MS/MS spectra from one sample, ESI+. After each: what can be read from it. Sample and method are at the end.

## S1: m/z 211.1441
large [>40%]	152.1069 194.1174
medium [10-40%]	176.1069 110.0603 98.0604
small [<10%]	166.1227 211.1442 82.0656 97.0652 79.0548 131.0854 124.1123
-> The ion is C11H19N2O2+. Retention 3.4 min.
Peak formulas, by exact mass: 98.0604 C5H8NO+ (C6H11NO lost); 110.0603 C6H8NO+ (C5H11NO lost); 152.1069 C9H14NO+ (C2H5NO lost); 166.1227 C10H16NO+ (CH3NO lost); 176.1069 C11H14NO+ (H2O + NH3 lost); 194.1174 C11H16NO2+ (NH3 lost); 211.1442 precursor

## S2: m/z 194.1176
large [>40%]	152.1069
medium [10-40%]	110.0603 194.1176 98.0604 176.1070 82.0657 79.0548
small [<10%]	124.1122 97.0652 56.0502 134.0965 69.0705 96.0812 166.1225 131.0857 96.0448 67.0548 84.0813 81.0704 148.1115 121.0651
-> The ion is C11H16NO2+. Retention 3.4 min.
Peak formulas, by exact mass: 56.0502 C3H6N+ (C8H10O2 lost); 67.0548 C5H7+ (C6H9NO2 lost); 69.0705 C5H9+ (C6H7NO2 lost); 79.0548 C6H7+ (C5H9NO2 lost); 82.0657 C5H8N+ (C6H8O2 lost); 96.0448 C5H6NO+ (C6H10O lost); 96.0812 C6H10N+ (C5H6O2 lost); 97.0652 C6H9O+ (C5H7NO lost); 98.0604 C5H8NO+ (C6H8O lost); 110.0603 C6H8NO+ (C5H8O lost); 124.1122 C8H14N+ (C3H2O2 lost); 131.0857 C10H11+ (CH5NO2 lost); 134.0965 C9H12N+ (C2H4O2 lost); 152.1069 C9H14NO+ (C2H2O lost); 166.1225 C10H16NO+ (CO lost); 176.1070 C11H14NO+ (H2O lost); 194.1176 precursor

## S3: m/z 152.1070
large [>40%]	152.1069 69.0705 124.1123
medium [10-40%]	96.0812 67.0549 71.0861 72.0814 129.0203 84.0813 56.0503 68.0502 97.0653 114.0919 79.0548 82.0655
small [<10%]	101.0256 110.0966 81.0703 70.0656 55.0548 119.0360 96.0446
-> The ion is C9H14NO+. Retention 3.4 min.
Peak formulas, by exact mass: 55.0548 C4H7+ (C5H7NO lost); 56.0503 C3H6N+ (C6H8O lost); 67.0549 C5H7+ (C4H7NO lost); 68.0502 C4H6N+ (C5H8O lost); 69.0705 C5H9+ (C4H5NO lost); 70.0656 C4H8N+ (C5H6O lost); 71.0861 C5H11+ (C4H3NO lost); 72.0814 C4H10N+ (C5H4O lost); 79.0548 C6H7+ (C3H7NO lost); 81.0703 C6H9+ (C3H5NO lost); 82.0655 C5H8N+ (C4H6O lost); 84.0813 C5H10N+ (C4H4O lost); 96.0446 C5H6NO+ (C4H8 lost); 96.0812 C6H10N+ (C3H4O lost); 97.0653 C6H9O+ (C3H5N lost); 110.0966 C7H12N+ (C2H2O lost); 114.0919 C6H12NO+ (C3H2 lost); 124.1123 C8H14N+ (CO lost); 152.1069 precursor

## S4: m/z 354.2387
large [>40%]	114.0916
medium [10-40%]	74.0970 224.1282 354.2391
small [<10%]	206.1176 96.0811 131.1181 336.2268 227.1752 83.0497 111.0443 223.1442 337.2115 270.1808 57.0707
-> The ion is C18H32N3O4+. Retention 3.4 min.
Peak formulas, by exact mass: 74.0970 C4H12N+; 83.0497 C5H7O+; 96.0811 C6H10N+; 111.0443 C6H7O2+; 114.0916 C6H12NO+; 131.1181 C6H15N2O+; 206.1176 C12H16NO2+ (C6H16N2O2 lost); 223.1442 C12H19N2O2+ (C6H13NO2 lost); 224.1282 C12H18NO3+ (C6H14N2O lost); 227.1752 C12H23N2O2+ (C6H9NO2 lost); 354.2391 precursor

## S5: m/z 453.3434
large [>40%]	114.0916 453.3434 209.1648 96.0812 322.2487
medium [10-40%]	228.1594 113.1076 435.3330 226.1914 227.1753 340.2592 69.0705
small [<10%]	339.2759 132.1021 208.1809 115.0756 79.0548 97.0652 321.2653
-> The ion is C24H45N4O4+. Class: Lactams. Retention 3.4 min.
Peak formulas, by exact mass: 69.0705 C5H9+; 96.0812 C6H10N+; 113.1076 C6H13N2+; 114.0916 C6H12NO+; 209.1648 C12H21N2O+; 226.1914 C12H24N3O+; 227.1753 C12H23N2O2+; 228.1594 C12H22NO3+; 339.2759 C18H35N4O2+ (C6H10O2 lost); 435.3330 C24H43N4O3+ (H2O lost); 453.3434 precursor

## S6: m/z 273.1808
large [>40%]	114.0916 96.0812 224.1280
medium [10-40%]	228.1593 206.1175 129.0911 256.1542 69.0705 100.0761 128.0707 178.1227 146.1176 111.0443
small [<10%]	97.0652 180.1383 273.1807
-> Ion C13H25N2O4+, likely [M+H]+ of C13H24N2O4; structure open. Class: Fatty Acyls. Retention 3.4 min.
Possible structures for C13H24N2O4 [M+H]+ (probability): COC(=O)CCCCCNC(=O)CCCCC(N)=O (in silico) 0.19; other 0.81
Peak formulas, by exact mass: 69.0705 C5H9+; 96.0812 C6H10N+ (C7H15NO4 lost); 97.0652 C6H9O+ (C7H16N2O3 lost); 100.0761 C5H10NO+ (C8H15NO3 lost); 111.0443 C6H7O2+ (C7H18N2O2 lost); 114.0916 C6H12NO+ (C7H13NO3 lost); 128.0707 C6H10NO2+ (C7H15NO2 lost); 129.0911 C7H13O2+ (C6H12N2O2 lost); 146.1176 C7H16NO2+ (C6H9NO2 lost); 178.1227 C11H16NO+ (C2H9NO3 lost); 180.1383 C11H18NO+ (C2H7NO3 lost); 206.1175 C12H16NO2+ (CH9NO2 lost); 224.1280 C12H18NO3+ (CH7NO lost); 228.1593 C12H22NO3+ (CH3NO lost); 256.1542 C13H22NO4+ (NH3 lost); 273.1807 precursor

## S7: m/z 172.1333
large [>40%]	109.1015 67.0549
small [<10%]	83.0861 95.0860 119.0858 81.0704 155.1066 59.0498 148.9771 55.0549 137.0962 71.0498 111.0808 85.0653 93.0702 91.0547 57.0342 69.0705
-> The ion is C9H18NO2+. Retention 3.4 min.
Peak formulas, by exact mass: 55.0549 C4H7+ (C5H11NO2 lost); 59.0498 C3H7O+ (C6H11NO lost); 67.0549 C5H7+ (C4H11NO2 lost); 81.0704 C6H9+ (C3H9NO2 lost); 83.0861 C6H11+ (C3H7NO2 lost); 95.0860 C7H11+ (C2H7NO2 lost); 109.1015 C8H13+ (CH5NO2 lost); 119.0858 C9H11+ (2 H2O + NH3 lost); 137.0962 C9H13O+ (H2O + NH3 lost); 155.1066 C9H15O2+ (NH3 lost)

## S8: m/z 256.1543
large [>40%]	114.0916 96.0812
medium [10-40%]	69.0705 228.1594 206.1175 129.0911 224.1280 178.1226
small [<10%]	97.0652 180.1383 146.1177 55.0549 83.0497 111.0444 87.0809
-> The ion is C13H22NO4+. Class: Fatty Acyls. Retention 3.5 min.
Peak formulas, by exact mass: 69.0705 C5H9+ (C8H13NO4 lost); 96.0812 C6H10N+ (C7H12O4 lost); 97.0652 C6H9O+ (C7H13NO3 lost); 114.0916 C6H12NO+ (C7H10O3 lost); 129.0911 C7H13O2+ (C6H9NO2 lost); 146.1177 C7H16NO2+ (C6H6O2 lost); 178.1226 C11H16NO+ (C2H6O3 lost); 180.1383 C11H18NO+ (C2H4O3 lost); 206.1175 C12H16NO2+ (CH6O2 lost); 224.1280 C12H18NO3+ (CH4O lost); 228.1594 C12H22NO3+ (CO lost)

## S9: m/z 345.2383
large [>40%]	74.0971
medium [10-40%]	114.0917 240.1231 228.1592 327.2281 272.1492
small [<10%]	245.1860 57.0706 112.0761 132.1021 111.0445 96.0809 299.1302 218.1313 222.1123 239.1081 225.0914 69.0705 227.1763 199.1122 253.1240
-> Ion formula probably C17H33N2O5+. Retention 3.5 min.
Possible structures for C17H32N2O5 [M+H]+ (probability): CC(C)(C)OC(=O)NCCCCCC(=O)NCCCCCC(=O)O 0.13; other 0.87
Peak formulas, by exact mass: 57.0706 C4H9+; 74.0971 C4H12N+; 112.0761 C6H10NO+; 114.0917 C6H12NO+; 132.1021 C6H14NO2+; 228.1592 C12H22NO3+ (C5H11NO2 lost); 245.1860 C12H25N2O3+ (C5H8O2 lost); 272.1492 C13H22NO5+ (C4H11N lost); 327.2281 C17H31N2O4+ (H2O lost)

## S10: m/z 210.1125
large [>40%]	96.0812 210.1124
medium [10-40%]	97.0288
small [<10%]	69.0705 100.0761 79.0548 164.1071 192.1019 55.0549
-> The ion is C11H16NO3+. Retention 3.5 min.
Peak formulas, by exact mass: 69.0705 C5H9+ (C6H7NO3 lost); 96.0812 C6H10N+ (C5H6O3 lost); 97.0288 C5H5O2+ (C6H11NO lost); 210.1124 precursor

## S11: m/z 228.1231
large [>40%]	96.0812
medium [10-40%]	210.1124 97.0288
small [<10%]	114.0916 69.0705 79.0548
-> The ion is C11H18NO4+. Retention 3.5 min.
Peak formulas, by exact mass: 69.0705 C5H9+ (C6H9NO4 lost); 96.0812 C6H10N+ (C5H8O4 lost); 97.0288 C5H5O2+ (C6H13NO2 lost); 114.0916 C6H12NO+ (C5H6O3 lost); 210.1124 C11H16NO3+ (H2O lost)

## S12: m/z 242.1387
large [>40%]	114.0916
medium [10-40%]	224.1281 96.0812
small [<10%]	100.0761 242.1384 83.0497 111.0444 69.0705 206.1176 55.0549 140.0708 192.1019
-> The ion is C12H20NO4+. Retention 3.5 min.
Peak formulas, by exact mass: 83.0497 C5H7O+ (C7H13NO3 lost); 96.0812 C6H10N+ (C6H10O4 lost); 100.0761 C5H10NO+ (C7H10O3 lost); 111.0444 C6H7O2+ (C6H13NO2 lost); 114.0916 C6H12NO+ (C6H8O3 lost); 224.1281 C12H18NO3+ (H2O lost); 242.1384 precursor

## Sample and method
Source given for the study: environmental samples
Instrument: Q Exactive
Sample: method: LC-MS/MS positive mode, Q Exactive; material: seawater dissolved organic matter (PPL extract); setting: CTD cast seawater
Project: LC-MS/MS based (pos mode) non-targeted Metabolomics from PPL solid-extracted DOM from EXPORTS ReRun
